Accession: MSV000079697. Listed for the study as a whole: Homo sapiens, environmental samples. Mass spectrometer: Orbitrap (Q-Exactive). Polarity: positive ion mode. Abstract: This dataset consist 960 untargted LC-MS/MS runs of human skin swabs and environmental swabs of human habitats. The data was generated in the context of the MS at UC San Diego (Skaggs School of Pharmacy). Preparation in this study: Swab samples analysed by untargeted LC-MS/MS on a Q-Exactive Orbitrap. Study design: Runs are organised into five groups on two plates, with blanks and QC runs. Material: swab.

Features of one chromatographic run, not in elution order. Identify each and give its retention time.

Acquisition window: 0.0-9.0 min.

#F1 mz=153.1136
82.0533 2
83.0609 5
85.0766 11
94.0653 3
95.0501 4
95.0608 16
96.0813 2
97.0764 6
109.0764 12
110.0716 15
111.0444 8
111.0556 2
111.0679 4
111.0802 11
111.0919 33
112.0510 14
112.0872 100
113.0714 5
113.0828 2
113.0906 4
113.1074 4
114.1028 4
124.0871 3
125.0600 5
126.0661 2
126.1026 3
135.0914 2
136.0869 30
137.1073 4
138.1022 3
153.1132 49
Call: Assigned ions: 136.0869 C7H10N3+, 112.0872 C5H10N3+, 111.0919 C6H11N2+, 95.0608 C5H7N2+. Ion formula C7H13N4+; adduct and structure open. Observed at 7.56 min.

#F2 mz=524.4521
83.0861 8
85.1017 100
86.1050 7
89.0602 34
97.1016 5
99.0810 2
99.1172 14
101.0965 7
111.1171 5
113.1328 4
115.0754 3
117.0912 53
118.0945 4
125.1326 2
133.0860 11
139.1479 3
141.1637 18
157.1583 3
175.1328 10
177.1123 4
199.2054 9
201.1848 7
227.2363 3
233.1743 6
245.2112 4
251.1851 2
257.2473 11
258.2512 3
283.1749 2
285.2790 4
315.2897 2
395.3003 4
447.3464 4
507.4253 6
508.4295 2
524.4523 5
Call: Ion C28H62NO7+, likely [M+NH4]+ of C28H58O7; structure open. Class: Organooxygen compounds. Observed at 5.96 min.
Structure candidates for C28H58O7 [M+NH4]+, most likely first: CCCCCCCCCCOCC(C)OCC(C)OCC(C)OCC(C)OCC(C)OCC(C)O (in silico) (0.22) | none of these (0.78)

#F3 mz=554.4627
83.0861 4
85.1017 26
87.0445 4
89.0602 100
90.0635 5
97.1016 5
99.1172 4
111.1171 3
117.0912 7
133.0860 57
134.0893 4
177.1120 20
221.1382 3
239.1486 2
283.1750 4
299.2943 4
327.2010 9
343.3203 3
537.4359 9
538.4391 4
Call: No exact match. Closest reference: Polidocanol, CCCCCCCCCCCCOCCOCCOCCOCCOCCOCCOCCOCCOCCO ([M+NH4]+ 600.4681), shifted by -46.0055 (-CH2O2). (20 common, 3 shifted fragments) Ion C29H64NO8+, neutral C29H60O8. The link is tentative. Observed at 5.89 min.

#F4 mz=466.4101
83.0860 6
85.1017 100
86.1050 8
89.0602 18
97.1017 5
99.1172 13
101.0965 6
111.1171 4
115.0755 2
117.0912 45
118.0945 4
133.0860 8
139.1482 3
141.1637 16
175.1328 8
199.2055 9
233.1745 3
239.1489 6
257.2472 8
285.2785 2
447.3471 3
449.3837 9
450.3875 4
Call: Ion C25H56NO6+, likely [M+NH4]+ of C25H52O6; structure open. Class: Organooxygen compounds. Observed at 5.86 min.
Structure candidates for C25H52O6 [M+NH4]+, most likely first: CCCCCCCCCCOCC(C)OCC(C)OCC(C)OCC(C)OCC(C)O (in silico) (0.19) | CCCCCCCCCCOC(C)COC(C)COC(C)COC(C)COC(C)CO (0.04) | none of these (0.77)

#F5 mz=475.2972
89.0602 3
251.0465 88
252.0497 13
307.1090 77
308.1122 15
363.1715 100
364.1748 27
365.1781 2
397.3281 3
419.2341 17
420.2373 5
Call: Ion C28H44O4P+, likely [M+H]+ of C28H43O4P; structure open. Class: Organic phosphoric acids and derivatives. Observed at 6.41 min.
Structure candidates for C28H43O4P [M+H]+, most likely first: bis(2,4-ditert-butylphenyl) hydrogen phosphate, CC(C)(C)c1ccc(OP(=O)(O)Oc2ccc(C(C)(C)C)cc2C(C)(C)C)c(C(C)(C)C)c1 (0.30) | bis(2,6-ditert-butylphenyl) hydrogen phosphate, CC(C)(C)c1cccc(C(C)(C)C)c1OP(=O)(O)Oc1c(C(C)(C)C)cccc1C(C)(C)C (0.07) | CC(C)(C)CC(C)(C)c1ccc(OP(=O)(O)Oc2ccc(C(C)(C)CC(C)(C)C)cc2)cc1 (0.04) | bis(3,5-ditert-butylphenyl) hydrogen phosphate, CC(C)(C)c1cc(OP(=O)(O)Oc2cc(C(C)(C)C)cc(C(C)(C)C)c2)cc(C(C)(C)C)c1 (0.03) | none of these (0.56)

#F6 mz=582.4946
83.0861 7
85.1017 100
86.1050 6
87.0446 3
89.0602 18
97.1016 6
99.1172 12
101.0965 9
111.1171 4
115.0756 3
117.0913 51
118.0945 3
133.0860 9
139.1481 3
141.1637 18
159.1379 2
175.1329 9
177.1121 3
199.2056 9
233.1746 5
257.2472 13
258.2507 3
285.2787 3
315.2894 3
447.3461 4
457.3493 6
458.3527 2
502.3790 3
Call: Ion C31H68NO8+, likely [M+NH4]+ of C31H64O8; structure open. Class: Organooxygen compounds. Observed at 6.04 min.
Structure candidates for C31H64O8 [M+NH4]+, most likely first: CCCCCCCCCCOCC(C)OCC(C)OCC(C)OCC(C)OCC(C)OCC(C)OCC(C)O (in silico) (0.19) | none of these (0.81)

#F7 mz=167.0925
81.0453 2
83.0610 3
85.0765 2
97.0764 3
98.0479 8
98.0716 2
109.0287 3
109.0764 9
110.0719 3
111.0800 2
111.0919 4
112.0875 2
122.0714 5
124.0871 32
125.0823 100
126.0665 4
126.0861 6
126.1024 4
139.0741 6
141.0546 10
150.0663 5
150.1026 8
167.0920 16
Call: Fragments: 125.0823 C5H9N4+, 124.0871 C6H10N3+, 109.0764 C6H9N2+. Ion formula C7H11N4O+; adduct and structure open. Class: Organonitrogen compounds. Observed at 7.04 min.

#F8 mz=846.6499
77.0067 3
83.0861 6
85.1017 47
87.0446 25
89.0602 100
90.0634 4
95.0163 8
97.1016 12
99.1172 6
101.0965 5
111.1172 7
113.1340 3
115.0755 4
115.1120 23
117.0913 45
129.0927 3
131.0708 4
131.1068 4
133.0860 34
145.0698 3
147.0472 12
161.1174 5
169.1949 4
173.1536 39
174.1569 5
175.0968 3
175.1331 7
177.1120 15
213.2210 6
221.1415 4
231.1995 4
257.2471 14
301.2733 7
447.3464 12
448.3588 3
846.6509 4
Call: Ion C43H92NO14+, likely [M+NH4]+ of C43H88O14; structure open. Observed at 5.86 min.

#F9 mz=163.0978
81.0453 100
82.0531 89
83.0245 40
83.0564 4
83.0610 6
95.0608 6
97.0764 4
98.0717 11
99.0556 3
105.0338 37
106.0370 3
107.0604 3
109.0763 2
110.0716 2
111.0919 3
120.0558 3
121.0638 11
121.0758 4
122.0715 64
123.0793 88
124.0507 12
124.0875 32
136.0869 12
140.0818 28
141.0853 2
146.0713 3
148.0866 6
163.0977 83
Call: Fragment formulas: 122.0715 C6H8N3+, 81.0453 C4H5N2+. Ion formula C8H11N4+; adduct and structure open. Observed at 6.56 min.

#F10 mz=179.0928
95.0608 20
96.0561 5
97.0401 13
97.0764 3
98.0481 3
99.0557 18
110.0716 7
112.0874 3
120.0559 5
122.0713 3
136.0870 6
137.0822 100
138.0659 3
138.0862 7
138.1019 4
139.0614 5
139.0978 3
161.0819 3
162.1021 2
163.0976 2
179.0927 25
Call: Ion formula C8H11N4O+; adduct and structure open. Observed at 6.59 min.

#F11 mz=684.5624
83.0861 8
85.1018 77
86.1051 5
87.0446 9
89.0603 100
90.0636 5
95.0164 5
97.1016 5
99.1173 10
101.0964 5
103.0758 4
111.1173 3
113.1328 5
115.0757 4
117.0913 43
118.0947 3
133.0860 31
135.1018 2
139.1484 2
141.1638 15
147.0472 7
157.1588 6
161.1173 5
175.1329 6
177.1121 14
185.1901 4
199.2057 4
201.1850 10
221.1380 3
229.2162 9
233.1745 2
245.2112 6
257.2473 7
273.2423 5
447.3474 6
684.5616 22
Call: Peaks explained: 117.0913 C6H13O2+, 85.1018 C6H13+. Ion C36H78NO10+, likely [M+NH4]+ of C36H74O10; structure open. Class: Organooxygen compounds. Observed at 6.12 min.
Structure candidates for C36H74O10 [M+NH4]+, most likely first: CCCCCCCCCCOCC(C)OCC(C)OCC(C)OCC(C)OCC(C)OCC(C)OCC(C)OCCOCCOC (in silico) (0.07) | CCCCCCCCCCCCOCC(C)OCC(C)OCC(C)OCC(C)OCC(C)OCC(C)OCCOCCOCCO (0.05) | none of these (0.88)

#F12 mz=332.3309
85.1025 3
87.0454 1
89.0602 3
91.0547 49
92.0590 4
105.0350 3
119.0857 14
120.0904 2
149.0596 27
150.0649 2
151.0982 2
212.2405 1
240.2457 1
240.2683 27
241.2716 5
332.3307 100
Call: Fragment formulas: 240.2683 C16H34N+, 91.0547 C7H7+. Ion formula C23H42N+; adduct and structure open. Class: Benzene and substituted derivatives. Observed at 6.45 min.

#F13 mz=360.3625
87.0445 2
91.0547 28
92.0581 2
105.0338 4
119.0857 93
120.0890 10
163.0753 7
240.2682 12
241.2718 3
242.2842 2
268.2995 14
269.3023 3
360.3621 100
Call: Fragment formulas: 268.2995 C18H38N+, 240.2682 C16H34N+, 119.0857 C9H11+, 91.0547 C7H7+. Ion formula C25H46N+; adduct and structure open. Class: Benzene and substituted derivatives. Observed at 6.64 min.

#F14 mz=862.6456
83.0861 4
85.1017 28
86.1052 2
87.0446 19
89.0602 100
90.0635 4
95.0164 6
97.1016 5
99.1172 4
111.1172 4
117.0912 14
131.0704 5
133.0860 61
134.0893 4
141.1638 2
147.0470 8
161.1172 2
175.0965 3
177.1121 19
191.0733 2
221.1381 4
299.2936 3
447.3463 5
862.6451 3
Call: Ion C43H92NO15+, likely [M+NH4]+ of C43H88O15; structure open. Class: Organooxygen compounds. Observed at 5.85 min.
Structure candidates for C43H88O15 [M+NH4]+, most likely first: CCCCCCCCCCCCCCCOCCOCCOCCOCCOCCOCCOCCOCCOCCOCCOCCOCCOCCOCCO (0.30) | none of these (0.70)
